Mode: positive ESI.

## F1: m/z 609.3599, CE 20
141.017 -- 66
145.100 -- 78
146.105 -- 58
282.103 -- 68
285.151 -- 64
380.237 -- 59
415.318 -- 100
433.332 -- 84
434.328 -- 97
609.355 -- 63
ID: Not annotated. tR 668 s.

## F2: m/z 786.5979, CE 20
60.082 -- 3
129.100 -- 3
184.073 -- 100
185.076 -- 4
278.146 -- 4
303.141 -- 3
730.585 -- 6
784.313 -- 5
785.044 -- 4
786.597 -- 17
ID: Level 3: PC 36:2 | C44H84NO8P | [M+H]+. Only the total of carbons and double bonds is known. tR 670 s.
Fragment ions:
- 184.073 C5H15NO4P+
- 786.597 C44H85NO8P+ (precursor)

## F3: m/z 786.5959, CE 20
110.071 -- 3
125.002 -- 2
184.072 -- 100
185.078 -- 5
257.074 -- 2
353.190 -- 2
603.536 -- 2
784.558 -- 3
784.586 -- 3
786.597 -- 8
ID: phosphatidylcholine; PC 36:2; C44H84NO8P; [M+H]+. tR 670 s.
Fragment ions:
- 184.072 C5H15NO4P+
- 786.597 C44H85NO8P+ (precursor)

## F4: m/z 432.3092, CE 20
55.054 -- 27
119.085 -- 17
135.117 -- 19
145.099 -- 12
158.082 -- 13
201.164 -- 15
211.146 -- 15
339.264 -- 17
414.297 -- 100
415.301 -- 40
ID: The ion is C26H42NO4+. Confidence 0.98. tR 671 s.
Fragment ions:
- 55.054 C4H7+
- 119.085 C9H11+
- 135.117 C10H15+
- 201.164 C15H21+
- 414.297 C26H40NO3+ (loss of H2O)

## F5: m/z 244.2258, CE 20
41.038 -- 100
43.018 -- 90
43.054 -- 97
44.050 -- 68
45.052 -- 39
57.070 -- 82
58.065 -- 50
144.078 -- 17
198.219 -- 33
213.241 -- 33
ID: C14H30NO2+; most likely C14H29NO2 as [M+H]+. No structure assigned. Confidence 0.93. tR 672 s.
Fragment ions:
- 41.038 C3H5+
- 43.018 C2H3O+
- 43.054 C3H7+
- 44.050 C2H6N+
- 57.070 C4H9+ (loss of C10H21NO2)
- 58.065 C3H8N+ (loss of C11H22O2)

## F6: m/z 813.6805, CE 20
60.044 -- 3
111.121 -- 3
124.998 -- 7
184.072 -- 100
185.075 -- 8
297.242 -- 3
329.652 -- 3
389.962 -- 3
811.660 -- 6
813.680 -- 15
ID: Level 3: SM 42:2;O2 | C47H93N2O6P | [M+H]+. tR 673 s.
Fragment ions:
- 124.998 C4HN2O3+
- 184.072 C5H15NO4P+
- 813.680 C47H94N2O6P+ (precursor)

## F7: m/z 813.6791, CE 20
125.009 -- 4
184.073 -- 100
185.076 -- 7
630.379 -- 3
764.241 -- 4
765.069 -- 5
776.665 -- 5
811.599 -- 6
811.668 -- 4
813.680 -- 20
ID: [M+H]+ of SM 42:2;O2, C47H93N2O6P (rule-based lipid annotation). Only the total of carbons and double bonds is known. tR 673 s.
Fragment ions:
- 184.073 C5H15NO4P+
- 813.680 C47H94N2O6P+ (precursor)

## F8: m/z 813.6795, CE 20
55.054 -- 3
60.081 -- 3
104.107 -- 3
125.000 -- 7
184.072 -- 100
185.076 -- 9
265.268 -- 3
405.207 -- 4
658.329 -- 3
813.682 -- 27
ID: Level 3: SM 42:2;O2 | C47H93N2O6P | [M+H]+. tR 674 s.
Fragment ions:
- 125.000 C2H6O4P+
- 184.072 C5H15NO4P+
- 813.682 C47H94N2O6P+ (precursor)

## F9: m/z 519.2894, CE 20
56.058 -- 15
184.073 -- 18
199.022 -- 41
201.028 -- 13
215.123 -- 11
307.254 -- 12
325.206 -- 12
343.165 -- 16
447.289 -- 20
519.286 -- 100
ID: Not annotated. tR 674 s.

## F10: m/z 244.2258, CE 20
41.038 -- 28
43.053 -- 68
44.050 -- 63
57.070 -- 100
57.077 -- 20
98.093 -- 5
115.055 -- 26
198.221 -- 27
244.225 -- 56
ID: C14H30NO2+; most likely C14H29NO2 as [M+H]+. No structure assigned. Confidence 0.94. tR 675 s.
Fragment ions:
- 41.038 C3H5+
- 43.053 C3H7+
- 44.050 C2H6N+
- 57.070 C4H9+ (loss of C10H21NO2)
- 198.221 C13H28N+ (loss of CH2O2)
- 244.225 C14H30NO2+ (precursor)

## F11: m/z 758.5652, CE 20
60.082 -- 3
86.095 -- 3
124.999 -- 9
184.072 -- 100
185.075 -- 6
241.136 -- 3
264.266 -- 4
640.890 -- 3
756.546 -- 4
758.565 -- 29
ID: PC 34:2, C42H80NO8P, [M+H]+; phosphatidylcholine by its class-specific fragments. tR 677 s.
Fragment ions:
- 124.999 C2H6O4P+
- 184.072 C5H15NO4P+
- 758.565 C42H81NO8P+ (precursor)

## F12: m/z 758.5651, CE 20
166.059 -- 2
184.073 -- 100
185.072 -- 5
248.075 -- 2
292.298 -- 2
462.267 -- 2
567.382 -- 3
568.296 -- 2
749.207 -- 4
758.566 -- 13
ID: Fragments are those of a phosphatidylcholine. Mass fits PC 34:2, C42H80NO8P, as [M+H]+. tR 678 s.
Fragment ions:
- 184.073 C5H15NO4P+
- 758.566 C42H81NO8P+ (precursor)

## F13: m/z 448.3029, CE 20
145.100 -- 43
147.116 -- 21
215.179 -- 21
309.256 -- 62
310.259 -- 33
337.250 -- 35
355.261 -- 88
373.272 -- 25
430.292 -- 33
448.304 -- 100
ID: C26H42NO5+; most likely C26H41NO5 as [M+H]+. No structure assigned. Likely class: Steroids and steroid derivatives. Confidence 0.92. tR 678 s.
Fragment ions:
- 145.100 C11H13+
- 147.116 C11H15+
- 215.179 C16H23+
- 309.256 C23H33+ (loss of C3H9NO5)
- 355.261 C24H35O2+ (loss of C2H7NO3)
- 373.272 C24H37O3+ (loss of C2H5NO2)
- 430.292 C26H40NO4+ (loss of H2O)
- 448.304 C26H42NO5+ (precursor)
Possible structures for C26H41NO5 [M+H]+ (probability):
- CC(CCC(=O)NCC(=O)O)C1CCC2C3CCC4CC(O)CCC4(C)C3CC(=O)C12C (in silico) (12%)
- not listed (88%)

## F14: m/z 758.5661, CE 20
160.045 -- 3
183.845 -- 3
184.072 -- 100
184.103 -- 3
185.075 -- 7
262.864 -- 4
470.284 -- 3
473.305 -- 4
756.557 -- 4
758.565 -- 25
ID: Lipid: PC 34:2 (C42H80NO8P, [M+H]+). tR 678 s.
Fragment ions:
- 184.072 C5H15NO4P+
- 758.565 C42H81NO8P+ (precursor)

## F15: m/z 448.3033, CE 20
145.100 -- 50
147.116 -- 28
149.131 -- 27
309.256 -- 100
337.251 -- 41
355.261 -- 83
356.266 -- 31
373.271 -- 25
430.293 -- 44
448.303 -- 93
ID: The ion is C26H42NO5+. Likely class: Steroids and steroid derivatives. Confidence 1.00. tR 679 s.
Fragment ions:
- 145.100 C11H13+
- 147.116 C11H15+
- 309.256 C23H33+ (loss of C3H9NO5)
- 337.251 C24H33O+ (loss of C2H9NO4)
- 355.261 C24H35O2+ (loss of C2H7NO3)
- 430.293 C26H40NO4+ (loss of H2O)
- 448.303 C26H42NO5+ (precursor)

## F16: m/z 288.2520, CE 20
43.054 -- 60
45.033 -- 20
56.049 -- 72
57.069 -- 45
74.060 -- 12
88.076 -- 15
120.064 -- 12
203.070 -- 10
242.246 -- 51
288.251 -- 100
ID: C16H34NO3+; most likely C16H33NO3 as [M+H]+. No structure assigned. Likely class: Carboxylic acids and derivatives. Confidence 0.94. tR 680 s.
Fragment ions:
- 43.054 C3H7+
- 45.033 C2H5O+
- 56.049 C3H6N+
- 57.069 C4H9+
- 74.060 C3H8NO+
- 120.064 C4H10NO3+ (loss of C12H24)
- 242.246 C15H32NO+ (loss of CH2O2)
- 288.251 C16H34NO3+ (precursor)
Possible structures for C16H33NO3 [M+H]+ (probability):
- 2-[dodecyl(2-hydroxyethyl)amino]acetic acid, CCCCCCCCCCCCN(CCO)CC(=O)O (48%)
- not listed (52%)

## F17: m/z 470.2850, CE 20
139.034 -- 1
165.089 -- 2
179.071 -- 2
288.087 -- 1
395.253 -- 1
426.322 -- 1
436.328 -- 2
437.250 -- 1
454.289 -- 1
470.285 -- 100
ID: C26H41NNaO5+; most likely C26H41NO5 as [M+Na]+. No structure assigned. Likely class: Steroids and steroid derivatives. Another ion of the same compound would help confirm this. Confidence 0.90. tR 681 s.
Fragment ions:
- 165.089 C8H14NaO2+
- 179.071 C11H10NNa+•
- 395.253 C24H36NaO3+ (loss of C2H5NO2)
- 470.285 C26H41NNaO5+ (precursor)

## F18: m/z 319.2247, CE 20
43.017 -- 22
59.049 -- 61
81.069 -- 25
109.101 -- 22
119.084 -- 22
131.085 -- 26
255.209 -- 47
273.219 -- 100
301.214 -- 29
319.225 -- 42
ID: The ion is C20H31O3+. Confidence 0.99. tR 681 s.
Fragment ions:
- 43.017 C2H3O+
- 59.049 C3H7O+
- 81.069 C6H9+
- 109.101 C8H13+
- 131.085 C10H11+ (loss of C10H20O3)
- 255.209 C19H27+ (loss of CH2O2 + H2O)
- 273.219 C19H29O+ (loss of CH2O2)
- 319.225 C20H31O3+ (precursor)
Possible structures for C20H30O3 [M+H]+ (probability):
- Steviol, C=C1CC23CCC4C(C)(C(=O)O)CCCC4(C)C2CCC1(O)C3 (22%)
- not listed (78%)

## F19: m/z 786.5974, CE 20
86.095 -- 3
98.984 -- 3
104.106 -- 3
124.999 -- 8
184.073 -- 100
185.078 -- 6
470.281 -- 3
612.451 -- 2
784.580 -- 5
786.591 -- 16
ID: [M+H]+ of PC 36:2, C44H84NO8P (rule-based lipid annotation). tR 682 s.
Fragment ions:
- 124.999 C2H6O4P+
- 184.073 C5H15NO4P+
- 786.591 C44H85NO8P+ (precursor)

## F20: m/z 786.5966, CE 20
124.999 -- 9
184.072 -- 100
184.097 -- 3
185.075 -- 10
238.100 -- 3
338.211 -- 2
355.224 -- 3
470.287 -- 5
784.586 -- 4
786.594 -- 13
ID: [M+H]+ of PC 36:2, C44H84NO8P (rule-based lipid annotation). tR 683 s.
Fragment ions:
- 124.999 C2H6O4P+
- 184.072 C5H15NO4P+
- 470.287 C21H45NO8P+
- 786.594 C44H85NO8P+ (precursor)

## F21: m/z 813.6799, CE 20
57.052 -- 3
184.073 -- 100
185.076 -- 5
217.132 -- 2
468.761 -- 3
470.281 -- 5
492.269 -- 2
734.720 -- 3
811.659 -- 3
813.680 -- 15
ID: sphingomyelin; SM 42:2;O2; C47H93N2O6P; [M+H]+. Sum composition; the individual chains are not resolved. tR 686 s.
Fragment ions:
- 184.073 C5H15NO4P+
- 813.680 C47H94N2O6P+ (precursor)

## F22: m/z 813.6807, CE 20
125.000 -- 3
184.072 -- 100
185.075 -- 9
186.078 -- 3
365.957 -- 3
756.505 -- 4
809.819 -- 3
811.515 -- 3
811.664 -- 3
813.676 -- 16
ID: SM 42:2;O2, C47H93N2O6P, [M+H]+; sphingomyelin by its class-specific fragments. tR 686 s.
Fragment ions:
- 184.072 C5H15NO4P+
- 813.676 C47H94N2O6P+ (precursor)

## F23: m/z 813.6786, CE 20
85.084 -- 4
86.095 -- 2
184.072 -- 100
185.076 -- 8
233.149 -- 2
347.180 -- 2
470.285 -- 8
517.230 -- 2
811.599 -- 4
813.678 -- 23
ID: SM 42:2;O2, C47H93N2O6P, [M+H]+; sphingomyelin by its class-specific fragments. tR 687 s.
Fragment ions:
- 184.072 C5H15NO4P+
- 813.678 C47H94N2O6P+ (precursor)

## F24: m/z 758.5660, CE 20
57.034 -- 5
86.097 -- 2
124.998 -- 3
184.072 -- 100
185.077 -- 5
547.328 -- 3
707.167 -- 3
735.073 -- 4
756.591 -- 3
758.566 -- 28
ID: Level 3: PC 34:2 | C42H80NO8P | [M+H]+. tR 691 s.
Fragment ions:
- 184.072 C5H15NO4P+
- 758.566 C42H81NO8P+ (precursor)

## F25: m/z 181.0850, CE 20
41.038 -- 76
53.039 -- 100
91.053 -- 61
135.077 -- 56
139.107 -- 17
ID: The ion is C10H13O3+. Confidence 0.98. tR 691 s.
Fragment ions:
- 41.038 C3H5+ (loss of C7H8O3)
- 53.039 C4H5+ (loss of C6H8O3)
Possible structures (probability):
- 4-[(3R,4Z)-4-ethylidene-5-oxooxolan-3-yl]but-2-enal, CC=C1C(=O)OCC1CC=CC=O as [M+H]+ (18%)
- Stagonolide d, CC1OC(=O)CCC(O)C=CC2OC12 as [M+H-H2O]+ (11%)
- 4-ethyl-3-hydroxy-6-propenyl-2H-pyran-2-one, CC=Cc1cc(CC)c(O)c(=O)o1 as [M+H]+ (10%)
- not listed (61%)

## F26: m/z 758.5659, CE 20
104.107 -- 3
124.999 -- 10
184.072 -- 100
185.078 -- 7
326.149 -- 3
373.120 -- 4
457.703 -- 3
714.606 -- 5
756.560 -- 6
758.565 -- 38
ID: [M+H]+ of PC 34:2, C42H80NO8P (rule-based lipid annotation). tR 691 s.
Fragment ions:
- 124.999 C2H6O4P+
- 184.072 C5H15NO4P+
- 758.565 C42H81NO8P+ (precursor)

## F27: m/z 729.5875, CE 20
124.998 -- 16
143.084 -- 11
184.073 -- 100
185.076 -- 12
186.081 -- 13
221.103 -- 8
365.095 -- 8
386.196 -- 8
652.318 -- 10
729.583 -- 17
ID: Fragments are those of a sphingomyelin. Mass fits SM 36:2;O2, C41H81N2O6P, as [M+H]+. Only the total of carbons and double bonds is known. tR 695 s.
Fragment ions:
- 184.073 C5H15NO4P+
- 729.583 C41H82N2O6P+ (precursor)

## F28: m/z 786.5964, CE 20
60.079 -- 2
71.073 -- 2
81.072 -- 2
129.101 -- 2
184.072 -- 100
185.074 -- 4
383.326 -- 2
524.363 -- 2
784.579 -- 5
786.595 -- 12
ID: PC 36:2, C44H84NO8P, [M+H]+; phosphatidylcholine by its class-specific fragments. Only the total of carbons and double bonds is known. tR 695 s.
Fragment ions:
- 184.072 C5H15NO4P+
- 786.595 C44H85NO8P+ (precursor)

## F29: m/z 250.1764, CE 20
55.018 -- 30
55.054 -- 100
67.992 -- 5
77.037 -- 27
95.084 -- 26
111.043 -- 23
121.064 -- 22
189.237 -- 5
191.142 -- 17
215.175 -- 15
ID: C13H25NNaO2+; most likely C13H25NO2 as [M+Na]+. No structure assigned. Another ion of the same compound would help confirm this. Confidence 0.91. tR 696 s.
Fragment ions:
- 55.018 C3H3O+ (loss of C10H22NNaO)
- 55.054 C4H7+ (loss of C9H18NNaO2)
- 111.043 C6H7O2+ (loss of C7H18NNa)
- 121.064 C8H9O+ (loss of C5H16NNaO)
- 191.142 C13H19O+ (loss of H6NNaO)

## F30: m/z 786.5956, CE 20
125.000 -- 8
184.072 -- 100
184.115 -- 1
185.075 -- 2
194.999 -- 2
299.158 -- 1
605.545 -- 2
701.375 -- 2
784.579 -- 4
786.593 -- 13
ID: phosphatidylcholine; PC 36:2; C44H84NO8P; [M+H]+. tR 697 s.
Fragment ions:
- 125.000 C2H6O4P+
- 184.072 C5H15NO4P+
- 786.593 C44H85NO8P+ (precursor)

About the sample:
Organism: Homo sapiens
Mass spectrometer: Bruker TIMS tof MS
Sample metadata: material: urine; extract: FASP residue (concentrate); chromatography: Reversed phase; Bruker Intensity Solo 1.8 C18-2 (2.1 × 100 mm 1.8 μm 90 Å)
Dataset: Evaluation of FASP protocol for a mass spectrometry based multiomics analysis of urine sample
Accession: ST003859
